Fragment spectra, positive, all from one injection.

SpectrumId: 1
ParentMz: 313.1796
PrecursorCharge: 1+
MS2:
95.0861,243 = C7H11+
119.0858,191 = C9H11+ (C11H14O3 lost)
133.1015,220
157.1012,279
159.1168,215 = C12H15+ (C8H10O3 lost)
253.1590,216 = C18H21O+ (C2H4O2 lost)
267.1743,269 = C19H23O+ (CH2O2 lost)
268.2636,262
295.1696,367 = C20H23O2+ (H2O lost)
313.1799,999 = C20H25O3+ (precursor)
//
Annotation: The ion is C20H25O3+. Confidence 1.00. It comes off at 9.8 min.

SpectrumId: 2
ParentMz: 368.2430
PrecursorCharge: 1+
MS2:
95.0861,170 = C7H11+
123.0808,163 = C8H11O+
171.1167,284 = C13H15+ (C7H19NO5 lost)
185.1326,210 = C14H17+ (C6H17NO5 lost)
189.1273,178 = C13H17O+ (C7H17NO4 lost)
219.1380,191 = C14H19O2+ (C6H15NO3 lost)
287.2003,155
297.1840,181
315.1954,611 = C20H27O3+ (2 H2O + NH3 lost)
333.2061,999 = C20H29O4+ (H2O + NH3 lost)
//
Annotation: Likely formula C20H30O5 ([M+NH4]+, ion C20H34NO5+). Confidence 0.99. It comes off at 9.8 min.

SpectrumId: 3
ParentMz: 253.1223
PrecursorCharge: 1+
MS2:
105.0339,46 = C7H5O+ (C10H12O lost)
175.0755,851 = C11H11O2+ (C6H6 lost)
178.0777,31
207.0805,100 = C15H11O+ (C2H6O lost)
220.0884,39
221.1535,30
235.1118,999 = C17H15O+ (H2O lost)
253.1222,744 = C17H17O2+ (precursor)
//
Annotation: The ion is C17H17O2+. Confidence 1.00. It comes off at 9.8 min.

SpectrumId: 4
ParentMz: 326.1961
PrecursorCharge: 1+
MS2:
95.0860,195 = C7H11+
111.0808,999 = C7H11O+
123.0807,613 = C8H11O+
124.0885,132
141.0911,137 = C8H13O2+ (C9H15NO3 lost)
179.1069,158 = C11H15O2+ (C6H13NO3 lost)
207.1017,387 = C12H15O3+ (C5H13NO2 lost)
263.1642,288 = C16H23O3+ (CH5NO2 lost)
291.1595,309 = C17H23O4+ (H2O + NH3 lost)
309.1697,357 = C17H25O5+ (NH3 lost)
//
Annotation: Likely formula C17H24O5 ([M+NH4]+, ion C17H28NO5+). Confidence 0.97. It comes off at 9.8 min.

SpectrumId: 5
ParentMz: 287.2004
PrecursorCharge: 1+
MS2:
133.1014,51
157.1011,52
165.1275,84 = C11H17O+ (C8H10O lost)
171.1168,59 = C13H15+ (C6H12O2 lost)
213.1632,46
227.1791,61
255.1743,189 = C18H23O+ (CH4O lost)
257.1898,105 = C18H25O+ (CH2O lost)
269.1534,58
287.2001,999 = C19H27O2+ (precursor)
//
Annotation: The ion is C19H27O2+. Confidence 1.00. It comes off at 9.8 min.

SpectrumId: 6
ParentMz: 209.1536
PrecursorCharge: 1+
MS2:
85.0291,59 = C4H5O2+ (C9H16 lost)
99.0445,317 = C5H7O2+ (C8H14 lost)
107.0861,68 = C8H11+ (C5H10O2 lost)
111.1172,860 = C8H15+ (C5H6O2 lost)
121.1013,46 = C9H13+ (C4H8O2 lost)
123.1170,45 = C9H15+ (C4H6O2 lost)
135.1168,44 = C10H15+ (C3H6O2 lost)
149.1322,41 = C11H17+ (C2H4O2 lost)
153.0907,41 = C9H13O2+ (C4H8 lost)
209.1535,999 = C13H21O2+ (precursor)
//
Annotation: The ion is C13H21O2+. Confidence 1.00. It comes off at 9.8 min.

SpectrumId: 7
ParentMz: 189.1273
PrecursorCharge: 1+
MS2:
119.0858,65 = C9H11+ (C4H6O lost)
143.0858,57 = C11H11+ (C2H6O lost)
145.1013,126
147.0804,57 = C10H11O+ (C3H6 lost)
147.1169,75 = C11H15+ (C2H2O lost)
156.0934,311 = C12H12+•
159.1169,175 = C12H15+ (CH2O lost)
171.1168,739 = C13H15+ (H2O lost)
174.1041,58
189.1274,999 = C13H17O+ (precursor)
//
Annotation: The ion is C13H17O+. Confidence 1.00. May be an in-source fragment of scan 2. It comes off at 9.8 min.

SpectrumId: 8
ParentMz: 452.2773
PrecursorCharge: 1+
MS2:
81.0704,190 = C6H9+
95.0861,162 = C7H11+
107.0858,166 = C8H11+
109.1016,159 = C8H13+
121.1016,186 = C9H13+
133.1014,126
135.1169,125 = C10H15+
145.1013,103
175.1121,94 = C12H15O+
311.2583,999 = C19H35O3+ (C2H8NO4P lost)
//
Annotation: Fragments are those of a lysophosphatidylethanolamine. Mass fits LPE 16:1, C21H42NO7P, as [M+H]+. Double-bond position and branching are not determined. It comes off at 9.9 min.

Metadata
Source given for the study: environmental samples
Mass spectrometer: Q Exactive
Preparation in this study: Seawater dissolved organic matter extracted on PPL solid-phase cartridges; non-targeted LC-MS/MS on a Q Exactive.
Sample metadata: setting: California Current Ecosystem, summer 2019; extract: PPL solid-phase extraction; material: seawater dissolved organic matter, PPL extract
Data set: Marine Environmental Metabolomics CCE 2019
